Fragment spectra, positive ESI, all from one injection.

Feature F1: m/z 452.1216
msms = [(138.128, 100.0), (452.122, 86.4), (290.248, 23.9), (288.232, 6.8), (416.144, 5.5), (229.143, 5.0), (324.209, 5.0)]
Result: No confident match or formula. Retention time: 8.8 min.

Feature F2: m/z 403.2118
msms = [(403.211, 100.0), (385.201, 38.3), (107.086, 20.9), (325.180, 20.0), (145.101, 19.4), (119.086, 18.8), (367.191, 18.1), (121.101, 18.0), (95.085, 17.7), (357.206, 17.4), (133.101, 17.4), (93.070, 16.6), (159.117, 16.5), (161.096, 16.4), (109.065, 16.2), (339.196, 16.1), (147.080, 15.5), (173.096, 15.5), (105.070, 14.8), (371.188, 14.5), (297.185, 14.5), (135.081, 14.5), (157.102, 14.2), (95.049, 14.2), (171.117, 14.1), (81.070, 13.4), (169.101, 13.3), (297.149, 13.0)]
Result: Ion formula C23H31O6+; adduct and structure open. Retention time: 8.8 min.
Assigned peaks: 403.211 = precursor; 385.201 = C23H29O5+; 367.191 = C23H27O4+; 357.206 = C22H29O4+; 339.196 = C22H27O3+; 325.180 = C21H25O3+; 297.185 = C20H25O2+; 297.149 = C19H21O3+; 173.096 = C12H13O+; 171.117 = C13H15+; 169.101 = C13H13+; 161.096 = C11H13O+; 159.117 = C12H15+; 157.102 = C12H13+; 147.080 = C10H11O+; 145.101 = C11H13+; 135.081 = C9H11O+; 133.101 = C10H13+; 121.101 = C9H13+; 119.086 = C9H11+; 109.065 = C7H9O+; 107.086 = C8H11+; 105.070 = C8H9+; 95.085 = C7H11+; 95.049 = C6H7O+; 93.070 = C7H9+; 81.070 = C6H9+

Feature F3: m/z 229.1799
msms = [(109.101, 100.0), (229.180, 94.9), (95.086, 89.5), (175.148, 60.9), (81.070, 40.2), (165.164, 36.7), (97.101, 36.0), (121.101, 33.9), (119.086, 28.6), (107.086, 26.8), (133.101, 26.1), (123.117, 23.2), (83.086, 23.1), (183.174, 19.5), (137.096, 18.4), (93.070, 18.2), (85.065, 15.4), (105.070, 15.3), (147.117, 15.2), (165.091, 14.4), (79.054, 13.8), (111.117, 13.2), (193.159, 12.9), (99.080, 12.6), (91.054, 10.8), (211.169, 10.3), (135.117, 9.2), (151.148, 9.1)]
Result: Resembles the [M+H-H2O]+ spectrum of Brassylic acid (O=C(O)CCCCCCCCCCCC(=O)O, m/z 227.1642); the precursor differs by +H2. That gives C13H25O3+. Treat the relationship as a lead only. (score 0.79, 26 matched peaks). Retention time: 9.3 min.
Assigned peaks: 229.180 = precursor; 211.169 = C13H23O2+; 193.159 = C13H21O+; 183.174 = C12H23O+; 175.148 = C13H19+; 165.164 = C12H21+; 151.148 = C11H19+; 147.117 = C11H15+; 135.117 = C10H15+; 133.101 = C10H13+; 123.117 = C9H15+; 121.101 = C9H13+; 119.086 = C9H11+; 111.117 = C8H15+; 109.101 = C8H13+; 107.086 = C8H11+; 105.070 = C8H9+; 99.080 = C6H11O+; 97.101 = C7H13+; 95.086 = C7H11+; 93.070 = C7H9+; 91.054 = C7H7+; 85.065 = C5H9O+; 83.086 = C6H11+; 81.070 = C6H9+; 79.054 = C6H7+

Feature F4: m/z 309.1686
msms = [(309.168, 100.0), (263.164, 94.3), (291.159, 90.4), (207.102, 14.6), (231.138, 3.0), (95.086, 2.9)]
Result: Level 3: related to the [M+H]+ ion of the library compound, CC(C(=O)O)=C1CCC2(C)CCC(O)C(C)C2C1=O, with +C2H2O (+42.0106 Da). So [M+H]+ of C17H24O5. Treat the relationship as a lead only. Retention time: 9.3 min.
Assigned peaks: 309.168 = precursor; 291.159 = C17H23O4+; 263.164 = C16H23O3+; 231.138 = C15H19O2+; 95.086 = C7H11+

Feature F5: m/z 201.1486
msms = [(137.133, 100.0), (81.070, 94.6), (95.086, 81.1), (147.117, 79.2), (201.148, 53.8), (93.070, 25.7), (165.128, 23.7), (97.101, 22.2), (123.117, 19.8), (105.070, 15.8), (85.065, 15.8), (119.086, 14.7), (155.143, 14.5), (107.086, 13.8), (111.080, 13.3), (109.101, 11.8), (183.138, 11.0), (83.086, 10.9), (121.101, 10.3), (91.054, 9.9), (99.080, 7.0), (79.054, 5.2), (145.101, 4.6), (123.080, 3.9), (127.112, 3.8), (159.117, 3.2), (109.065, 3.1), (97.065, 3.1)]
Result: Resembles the [M+H-H2O]+ spectrum of Brassylic acid (O=C(O)CCCCCCCCCCCC(=O)O, m/z 227.1642); the precursor differs by -C2H2. Ion formula C11H21O3+. The scaffold is a hypothesis. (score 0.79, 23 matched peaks). Retention time: 9.5 min.
Assigned peaks: 201.148 = precursor; 183.138 = C11H19O2+; 165.128 = C11H17O+; 155.143 = C10H19O+; 147.117 = C11H15+; 137.133 = C10H17+; 123.117 = C9H15+; 121.101 = C9H13+; 119.086 = C9H11+; 111.080 = C7H11O+; 109.101 = C8H13+; 107.086 = C8H11+; 105.070 = C8H9+; 99.080 = C6H11O+; 97.101 = C7H13+; 97.065 = C6H9O+; 95.086 = C7H11+; 93.070 = C7H9+; 91.054 = C7H7+; 85.065 = C5H9O+; 83.086 = C6H11+; 81.070 = C6H9+; 79.054 = C6H7+

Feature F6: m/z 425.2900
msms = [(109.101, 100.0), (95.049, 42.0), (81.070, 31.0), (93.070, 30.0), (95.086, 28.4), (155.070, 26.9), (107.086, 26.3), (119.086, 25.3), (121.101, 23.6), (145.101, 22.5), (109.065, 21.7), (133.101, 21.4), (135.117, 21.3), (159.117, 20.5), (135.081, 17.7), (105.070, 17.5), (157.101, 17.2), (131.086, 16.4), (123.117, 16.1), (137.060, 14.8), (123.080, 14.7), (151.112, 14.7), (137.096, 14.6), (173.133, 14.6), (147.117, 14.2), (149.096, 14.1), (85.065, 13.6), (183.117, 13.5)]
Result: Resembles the [M+H]+ spectrum of Radiclonic acid (CCC(C)CC(C)CC(CO)CC(C)C=C(C)C=C(CC(C)C(=O)O)C(=O)O, m/z 397.2949); the precursor differs by +CO. So [M+H]+ of C24H40O6. The formula is firmer than the structure. Retention time: 9.6 min.
Assigned peaks: 159.117 = C12H15+; 157.101 = C12H13+; 151.112 = C10H15O+; 149.096 = C10H13O+; 147.117 = C11H15+; 145.101 = C11H13+; 137.096 = C9H13O+; 137.060 = C8H9O2+; 135.117 = C10H15+; 135.081 = C9H11O+; 133.101 = C10H13+; 131.086 = C10H11+; 123.117 = C9H15+; 123.080 = C8H11O+; 121.101 = C9H13+; 119.086 = C9H11+; 109.101 = C8H13+; 109.065 = C7H9O+; 107.086 = C8H11+; 105.070 = C8H9+; 95.086 = C7H11+; 95.049 = C6H7O+; 93.070 = C7H9+; 85.065 = C5H9O+; 81.070 = C6H9+

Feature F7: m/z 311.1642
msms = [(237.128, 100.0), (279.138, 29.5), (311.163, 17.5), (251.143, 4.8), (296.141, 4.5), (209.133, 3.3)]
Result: Ion formula C20H23O3+; adduct and structure open. Retention time: 9.7 min.
Assigned peaks: 311.163 = precursor; 279.138 = C19H19O2+; 251.143 = C18H19O+; 237.128 = C17H17O+

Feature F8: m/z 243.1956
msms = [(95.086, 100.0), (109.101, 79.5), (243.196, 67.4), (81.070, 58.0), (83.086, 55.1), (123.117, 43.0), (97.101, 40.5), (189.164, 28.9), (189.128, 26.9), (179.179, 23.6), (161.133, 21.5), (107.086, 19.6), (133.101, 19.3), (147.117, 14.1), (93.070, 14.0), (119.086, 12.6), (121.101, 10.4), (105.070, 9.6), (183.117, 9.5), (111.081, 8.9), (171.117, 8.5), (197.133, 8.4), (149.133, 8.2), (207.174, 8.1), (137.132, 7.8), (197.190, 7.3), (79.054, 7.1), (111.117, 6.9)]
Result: Level 3: related to the [M+H-H2O]+ ion of Brassylic acid, O=C(O)CCCCCCCCCCCC(=O)O, with +CH4 (+16.0313 Da). Ion formula C14H27O3+. The formula is firmer than the structure. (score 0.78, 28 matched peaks). Retention time: 9.7 min.
Assigned peaks: 243.196 = precursor; 207.174 = C14H23O+; 197.190 = C13H25O+; 189.164 = C14H21+; 179.179 = C13H23+; 161.133 = C12H17+; 149.133 = C11H17+; 147.117 = C11H15+; 137.132 = C10H17+; 133.101 = C10H13+; 123.117 = C9H15+; 121.101 = C9H13+; 119.086 = C9H11+; 111.117 = C8H15+; 111.081 = C7H11O+; 109.101 = C8H13+; 107.086 = C8H11+; 105.070 = C8H9+; 97.101 = C7H13+; 95.086 = C7H11+; 93.070 = C7H9+; 83.086 = C6H11+; 81.070 = C6H9+; 79.054 = C6H7+

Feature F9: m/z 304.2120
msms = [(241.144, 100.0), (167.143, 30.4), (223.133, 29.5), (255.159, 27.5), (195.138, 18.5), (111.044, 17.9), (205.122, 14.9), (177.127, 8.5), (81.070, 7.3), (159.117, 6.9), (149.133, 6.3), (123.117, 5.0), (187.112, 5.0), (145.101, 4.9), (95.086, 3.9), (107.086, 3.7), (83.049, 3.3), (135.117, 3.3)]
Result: Ion formula C15H30NO5+; adduct and structure open. Retention time: 9.7 min.
Assigned peaks: 255.159 = C14H23O4+; 241.144 = C13H21O4+; 223.133 = C13H19O3+; 205.122 = C13H17O2+; 195.138 = C12H19O2+; 187.112 = C13H15O+; 177.127 = C12H17O+; 167.143 = C11H19O+; 159.117 = C12H15+; 149.133 = C11H17+; 145.101 = C11H13+; 123.117 = C9H15+; 111.044 = C6H7O2+; 81.070 = C6H9+

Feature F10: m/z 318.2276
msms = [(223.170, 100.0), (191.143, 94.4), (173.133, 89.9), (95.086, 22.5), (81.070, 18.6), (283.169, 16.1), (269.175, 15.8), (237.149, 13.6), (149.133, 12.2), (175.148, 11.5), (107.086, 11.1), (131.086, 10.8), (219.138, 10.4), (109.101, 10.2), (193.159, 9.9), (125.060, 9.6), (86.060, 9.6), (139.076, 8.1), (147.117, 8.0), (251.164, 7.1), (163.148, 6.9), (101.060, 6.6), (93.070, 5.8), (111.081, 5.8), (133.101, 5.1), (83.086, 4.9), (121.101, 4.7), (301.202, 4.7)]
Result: Ion formula C16H32NO5+; adduct and structure open. Retention time: 9.7 min.
Assigned peaks: 269.175 = C15H25O4+; 251.164 = C15H23O3+; 237.149 = C14H21O3+; 223.170 = C14H23O2+; 219.138 = C14H19O2+; 193.159 = C13H21O+; 191.143 = C13H19O+; 175.148 = C13H19+; 173.133 = C13H17+; 163.148 = C12H19+; 149.133 = C11H17+; 147.117 = C11H15+; 139.076 = C8H11O2+; 133.101 = C10H13+; 131.086 = C10H11+; 125.060 = C7H9O2+; 121.101 = C9H13+; 111.081 = C7H11O+; 109.101 = C8H13+; 107.086 = C8H11+; 101.060 = C5H9O2+; 95.086 = C7H11+; 93.070 = C7H9+; 83.086 = C6H11+; 81.070 = C6H9+

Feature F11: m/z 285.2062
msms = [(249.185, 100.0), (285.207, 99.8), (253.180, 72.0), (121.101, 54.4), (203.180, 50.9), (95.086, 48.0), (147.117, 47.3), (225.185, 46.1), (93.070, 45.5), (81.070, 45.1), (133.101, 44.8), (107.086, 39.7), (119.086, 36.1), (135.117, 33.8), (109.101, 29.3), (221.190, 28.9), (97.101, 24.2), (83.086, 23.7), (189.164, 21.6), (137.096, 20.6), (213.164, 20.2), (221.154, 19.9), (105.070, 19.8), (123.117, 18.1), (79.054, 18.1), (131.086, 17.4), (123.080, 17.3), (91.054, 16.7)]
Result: Ion formula C16H29O4+; adduct and structure open. Retention time: 9.8 min.
Assigned peaks: 285.207 = precursor; 253.180 = C15H25O3+; 249.185 = C16H25O2+; 225.185 = C14H25O2+; 221.190 = C15H25O+; 221.154 = C14H21O2+; 213.164 = C16H21+; 203.180 = C15H23+; 189.164 = C14H21+; 147.117 = C11H15+; 137.096 = C9H13O+; 135.117 = C10H15+; 133.101 = C10H13+; 131.086 = C10H11+; 123.117 = C9H15+; 123.080 = C8H11O+; 121.101 = C9H13+; 119.086 = C9H11+; 109.101 = C8H13+; 107.086 = C8H11+; 105.070 = C8H9+; 97.101 = C7H13+; 95.086 = C7H11+; 93.070 = C7H9+; 91.054 = C7H7+; 83.086 = C6H11+; 81.070 = C6H9+; 79.054 = C6H7+

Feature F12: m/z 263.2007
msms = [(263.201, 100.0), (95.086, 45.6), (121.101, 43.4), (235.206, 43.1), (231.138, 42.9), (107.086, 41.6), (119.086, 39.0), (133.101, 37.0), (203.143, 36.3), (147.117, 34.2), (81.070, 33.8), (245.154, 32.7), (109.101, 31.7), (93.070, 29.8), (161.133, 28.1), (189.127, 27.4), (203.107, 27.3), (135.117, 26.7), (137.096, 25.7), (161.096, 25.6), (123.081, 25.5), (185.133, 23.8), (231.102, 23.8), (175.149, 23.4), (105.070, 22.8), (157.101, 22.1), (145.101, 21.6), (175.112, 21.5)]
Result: Ion formula C17H27O2+; adduct and structure open. Possibly formed in the source. Retention time: 9.9 min.
Assigned peaks: 263.201 = precursor; 235.206 = C16H27O+; 203.143 = C14H19O+; 189.127 = C13H17O+; 185.133 = C14H17+; 175.149 = C13H19+; 175.112 = C12H15O+; 161.133 = C12H17+; 161.096 = C11H13O+; 147.117 = C11H15+; 145.101 = C11H13+; 137.096 = C9H13O+; 135.117 = C10H15+; 133.101 = C10H13+; 123.081 = C8H11O+; 121.101 = C9H13+; 119.086 = C9H11+; 109.101 = C8H13+; 107.086 = C8H11+; 105.070 = C8H9+; 95.086 = C7H11+; 93.070 = C7H9+; 81.070 = C6H9+

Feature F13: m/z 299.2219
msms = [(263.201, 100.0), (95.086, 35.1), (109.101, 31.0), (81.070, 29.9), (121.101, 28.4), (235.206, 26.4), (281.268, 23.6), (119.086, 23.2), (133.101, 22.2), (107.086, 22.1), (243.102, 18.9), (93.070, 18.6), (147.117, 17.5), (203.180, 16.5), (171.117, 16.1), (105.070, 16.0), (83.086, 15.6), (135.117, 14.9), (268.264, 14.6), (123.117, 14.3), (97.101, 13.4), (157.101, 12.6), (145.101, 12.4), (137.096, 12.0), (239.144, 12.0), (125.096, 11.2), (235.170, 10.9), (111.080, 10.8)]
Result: Ion formula C17H31O4+; adduct and structure open. Retention time: 9.9 min.
Assigned peaks: 263.201 = C17H27O2+; 235.206 = C16H27O+; 235.170 = C15H23O2+; 203.180 = C15H23+; 157.101 = C12H13+; 147.117 = C11H15+; 145.101 = C11H13+; 137.096 = C9H13O+; 135.117 = C10H15+; 133.101 = C10H13+; 125.096 = C8H13O+; 123.117 = C9H15+; 121.101 = C9H13+; 119.086 = C9H11+; 111.080 = C7H11O+; 109.101 = C8H13+; 107.086 = C8H11+; 105.070 = C8H9+; 97.101 = C7H13+; 95.086 = C7H11+; 93.070 = C7H9+; 83.086 = C6H11+; 81.070 = C6H9+

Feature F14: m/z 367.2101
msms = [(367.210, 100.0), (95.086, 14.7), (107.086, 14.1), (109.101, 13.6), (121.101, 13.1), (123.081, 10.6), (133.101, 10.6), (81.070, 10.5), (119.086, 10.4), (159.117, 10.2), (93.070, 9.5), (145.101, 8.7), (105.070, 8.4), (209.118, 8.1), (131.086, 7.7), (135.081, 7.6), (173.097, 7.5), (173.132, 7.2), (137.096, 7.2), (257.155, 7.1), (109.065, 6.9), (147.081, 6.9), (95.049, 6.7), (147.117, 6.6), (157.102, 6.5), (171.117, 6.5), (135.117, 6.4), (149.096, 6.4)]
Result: Ion formula C20H31O6+; adduct and structure open. This ion alone may not settle the call. Retention time: 9.9 min.
Assigned peaks: 367.210 = precursor; 257.155 = C17H21O2+; 209.118 = C12H17O3+; 173.132 = C13H17+; 173.097 = C12H13O+; 171.117 = C13H15+; 159.117 = C12H15+; 157.102 = C12H13+; 149.096 = C10H13O+; 147.117 = C11H15+; 147.081 = C10H11O+; 145.101 = C11H13+; 137.096 = C9H13O+; 135.117 = C10H15+; 135.081 = C9H11O+; 133.101 = C10H13+; 131.086 = C10H11+; 123.081 = C8H11O+; 121.101 = C9H13+; 119.086 = C9H11+; 109.101 = C8H13+; 109.065 = C7H9O+; 107.086 = C8H11+; 105.070 = C8H9+; 95.086 = C7H11+; 95.049 = C6H7O+; 93.070 = C7H9+; 81.070 = C6H9+

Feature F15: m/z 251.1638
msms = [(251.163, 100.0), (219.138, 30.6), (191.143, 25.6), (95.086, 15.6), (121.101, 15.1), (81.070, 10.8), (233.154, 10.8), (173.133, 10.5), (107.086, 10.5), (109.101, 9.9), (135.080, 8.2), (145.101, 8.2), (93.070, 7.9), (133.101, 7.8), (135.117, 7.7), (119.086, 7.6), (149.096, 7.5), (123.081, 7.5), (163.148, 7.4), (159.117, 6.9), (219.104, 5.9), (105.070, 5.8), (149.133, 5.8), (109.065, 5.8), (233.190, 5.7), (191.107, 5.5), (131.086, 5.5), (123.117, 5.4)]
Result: Unknown. Retention time: 10.0 min.

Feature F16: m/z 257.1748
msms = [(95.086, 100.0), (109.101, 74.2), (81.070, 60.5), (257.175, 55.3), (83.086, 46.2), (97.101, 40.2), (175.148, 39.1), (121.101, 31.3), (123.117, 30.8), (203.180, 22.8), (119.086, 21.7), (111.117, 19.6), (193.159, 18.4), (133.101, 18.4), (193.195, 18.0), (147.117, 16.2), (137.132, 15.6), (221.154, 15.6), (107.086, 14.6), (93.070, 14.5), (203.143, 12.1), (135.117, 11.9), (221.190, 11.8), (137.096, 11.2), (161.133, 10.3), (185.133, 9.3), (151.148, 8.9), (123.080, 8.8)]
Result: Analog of Dodecanedioic acid (O=C(O)CCCCCCCCCCC(=O)O); mass difference +26.0157, +C2H2. Likely C14H24O4, observed as [M+H]+. The link is tentative. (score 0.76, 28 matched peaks). Retention time: 10.0 min.
Assigned peaks: 257.175 = precursor; 221.154 = C14H21O2+; 203.143 = C14H19O+; 193.159 = C13H21O+; 185.133 = C14H17+; 175.148 = C13H19+; 161.133 = C12H17+; 151.148 = C11H19+; 147.117 = C11H15+; 137.096 = C9H13O+; 135.117 = C10H15+; 133.101 = C10H13+; 123.117 = C9H15+; 123.080 = C8H11O+; 121.101 = C9H13+; 119.086 = C9H11+; 109.101 = C8H13+; 107.086 = C8H11+; 97.101 = C7H13+; 95.086 = C7H11+; 93.070 = C7H9+; 83.086 = C6H11+; 81.070 = C6H9+

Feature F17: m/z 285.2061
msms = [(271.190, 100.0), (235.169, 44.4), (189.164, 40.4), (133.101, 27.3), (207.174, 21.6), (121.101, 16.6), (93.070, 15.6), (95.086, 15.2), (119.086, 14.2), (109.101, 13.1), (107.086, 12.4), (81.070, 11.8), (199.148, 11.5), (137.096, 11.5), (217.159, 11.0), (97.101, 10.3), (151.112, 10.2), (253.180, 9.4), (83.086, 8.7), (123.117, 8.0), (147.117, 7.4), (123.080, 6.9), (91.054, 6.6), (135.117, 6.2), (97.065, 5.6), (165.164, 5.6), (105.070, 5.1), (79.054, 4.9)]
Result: Ion C16H29O4+, likely [M+H]+ of C16H28O4; structure open. Retention time: 10.3 min.
Assigned peaks: 271.190 = C15H27O4+; 253.180 = C15H25O3+; 235.169 = C15H23O2+; 217.159 = C15H21O+; 207.174 = C14H23O+; 199.148 = C15H19+; 189.164 = C14H21+; 165.164 = C12H21+; 151.112 = C10H15O+; 147.117 = C11H15+; 137.096 = C9H13O+; 135.117 = C10H15+; 133.101 = C10H13+; 123.117 = C9H15+; 123.080 = C8H11O+; 121.101 = C9H13+; 119.086 = C9H11+; 109.101 = C8H13+; 107.086 = C8H11+; 105.070 = C8H9+; 97.101 = C7H13+; 97.065 = C6H9O+; 95.086 = C7H11+; 93.070 = C7H9+; 91.054 = C7H7+; 83.086 = C6H11+; 81.070 = C6H9+; 79.054 = C6H7+

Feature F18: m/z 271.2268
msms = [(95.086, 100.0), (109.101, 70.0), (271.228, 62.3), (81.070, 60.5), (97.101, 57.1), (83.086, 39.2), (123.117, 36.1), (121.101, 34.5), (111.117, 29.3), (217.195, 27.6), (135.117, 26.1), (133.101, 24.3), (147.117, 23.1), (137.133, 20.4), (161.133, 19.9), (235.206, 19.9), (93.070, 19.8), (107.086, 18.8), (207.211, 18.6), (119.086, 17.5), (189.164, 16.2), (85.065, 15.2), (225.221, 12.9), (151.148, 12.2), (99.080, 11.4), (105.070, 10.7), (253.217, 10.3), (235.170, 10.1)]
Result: Ion C16H31O3+, likely [M+H]+ of C16H30O3; structure open. Retention time: 10.3 min.
Assigned peaks: 271.228 = precursor; 253.217 = C16H29O2+; 235.206 = C16H27O+; 225.221 = C15H29O+; 217.195 = C16H25+; 207.211 = C15H27+; 189.164 = C14H21+; 151.148 = C11H19+; 147.117 = C11H15+; 137.133 = C10H17+; 135.117 = C10H15+; 133.101 = C10H13+; 123.117 = C9H15+; 121.101 = C9H13+; 119.086 = C9H11+; 111.117 = C8H15+; 109.101 = C8H13+; 107.086 = C8H11+; 105.070 = C8H9+; 99.080 = C6H11O+; 97.101 = C7H13+; 95.086 = C7H11+; 93.070 = C7H9+; 85.065 = C5H9O+; 83.086 = C6H11+; 81.070 = C6H9+

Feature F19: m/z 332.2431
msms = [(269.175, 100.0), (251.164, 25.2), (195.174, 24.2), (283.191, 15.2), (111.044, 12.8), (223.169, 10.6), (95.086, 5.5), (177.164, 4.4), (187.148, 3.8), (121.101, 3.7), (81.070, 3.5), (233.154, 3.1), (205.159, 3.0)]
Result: Ion formula C17H34NO5+; adduct and structure open. Retention time: 10.3 min.
Assigned peaks: 283.191 = C16H27O4+; 269.175 = C15H25O4+; 251.164 = C15H23O3+; 223.169 = C14H23O2+; 195.174 = C13H23O+; 177.164 = C13H21+; 111.044 = C6H7O2+; 95.086 = C7H11+

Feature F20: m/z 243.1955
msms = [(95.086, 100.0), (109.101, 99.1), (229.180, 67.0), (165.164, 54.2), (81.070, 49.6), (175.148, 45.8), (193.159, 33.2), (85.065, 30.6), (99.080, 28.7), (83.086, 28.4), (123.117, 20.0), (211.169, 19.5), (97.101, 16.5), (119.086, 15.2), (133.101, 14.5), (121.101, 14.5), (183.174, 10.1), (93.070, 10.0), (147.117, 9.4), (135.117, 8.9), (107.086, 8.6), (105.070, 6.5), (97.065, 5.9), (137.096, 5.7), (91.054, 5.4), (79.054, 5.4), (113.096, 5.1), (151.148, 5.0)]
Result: Ion formula C14H27O3+; adduct and structure open. Retention time: 10.3 min.
Assigned peaks: 229.180 = C13H25O3+; 211.169 = C13H23O2+; 193.159 = C13H21O+; 183.174 = C12H23O+; 175.148 = C13H19+; 165.164 = C12H21+; 151.148 = C11H19+; 147.117 = C11H15+; 133.101 = C10H13+; 123.117 = C9H15+; 121.101 = C9H13+; 119.086 = C9H11+; 113.096 = C7H13O+; 109.101 = C8H13+; 107.086 = C8H11+; 105.070 = C8H9+; 99.080 = C6H11O+; 97.101 = C7H13+; 97.065 = C6H9O+; 95.086 = C7H11+; 93.070 = C7H9+; 91.054 = C7H7+; 85.065 = C5H9O+; 83.086 = C6H11+; 81.070 = C6H9+; 79.054 = C6H7+

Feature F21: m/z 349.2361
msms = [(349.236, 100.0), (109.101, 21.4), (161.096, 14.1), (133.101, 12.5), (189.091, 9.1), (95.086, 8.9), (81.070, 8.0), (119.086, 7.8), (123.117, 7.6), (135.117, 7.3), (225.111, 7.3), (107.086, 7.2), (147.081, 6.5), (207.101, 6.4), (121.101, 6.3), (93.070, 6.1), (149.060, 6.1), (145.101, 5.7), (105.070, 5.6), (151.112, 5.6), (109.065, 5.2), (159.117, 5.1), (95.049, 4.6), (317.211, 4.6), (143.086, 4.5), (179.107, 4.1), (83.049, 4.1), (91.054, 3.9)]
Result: Level 3: related to the [M+H]+ ion of a known compound, CC(=O)OCC(=CC(=O)O)CCC1=C(C)CC(=O)C2C(C)(C)CCCC12C, with -CO (-27.9949 Da). Ion C21H33O4+, neutral C21H32O4. Treat the relationship as a lead only. Retention time: 10.4 min.
Assigned peaks: 349.236 = precursor; 317.211 = C20H29O3+; 189.091 = C12H13O2+; 161.096 = C11H13O+; 159.117 = C12H15+; 147.081 = C10H11O+; 145.101 = C11H13+; 143.086 = C11H11+; 135.117 = C10H15+; 133.101 = C10H13+; 123.117 = C9H15+; 121.101 = C9H13+; 119.086 = C9H11+; 109.101 = C8H13+; 109.065 = C7H9O+; 107.086 = C8H11+; 105.070 = C8H9+; 95.086 = C7H11+; 95.049 = C6H7O+; 93.070 = C7H9+; 91.054 = C7H7+; 83.049 = C5H7O+; 81.070 = C6H9+

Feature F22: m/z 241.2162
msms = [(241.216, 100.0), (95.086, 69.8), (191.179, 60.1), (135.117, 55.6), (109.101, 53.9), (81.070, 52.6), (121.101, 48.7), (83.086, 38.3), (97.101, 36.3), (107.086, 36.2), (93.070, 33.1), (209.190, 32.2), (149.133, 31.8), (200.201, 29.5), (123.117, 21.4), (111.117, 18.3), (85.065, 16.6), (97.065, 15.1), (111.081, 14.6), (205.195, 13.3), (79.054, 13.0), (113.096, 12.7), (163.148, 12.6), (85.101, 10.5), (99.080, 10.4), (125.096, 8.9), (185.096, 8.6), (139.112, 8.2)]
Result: Ion C15H29O2+, likely [M+H]+ of C15H28O2; structure open. Retention time: 10.4 min.
Assigned peaks: 241.216 = precursor; 209.190 = C14H25O+; 205.195 = C15H25+; 191.179 = C14H23+; 163.148 = C12H19+; 139.112 = C9H15O+; 125.096 = C8H13O+; 123.117 = C9H15+; 121.101 = C9H13+; 113.096 = C7H13O+; 111.117 = C8H15+; 111.081 = C7H11O+; 109.101 = C8H13+; 107.086 = C8H11+; 99.080 = C6H11O+; 97.101 = C7H13+; 97.065 = C6H9O+; 95.086 = C7H11+; 93.070 = C7H9+; 85.101 = C6H13+; 85.065 = C5H9O+; 83.086 = C6H11+; 81.070 = C6H9+; 79.054 = C6H7+

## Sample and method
Source given for the study: environmental samples
Instrument: Q Exactive
Material: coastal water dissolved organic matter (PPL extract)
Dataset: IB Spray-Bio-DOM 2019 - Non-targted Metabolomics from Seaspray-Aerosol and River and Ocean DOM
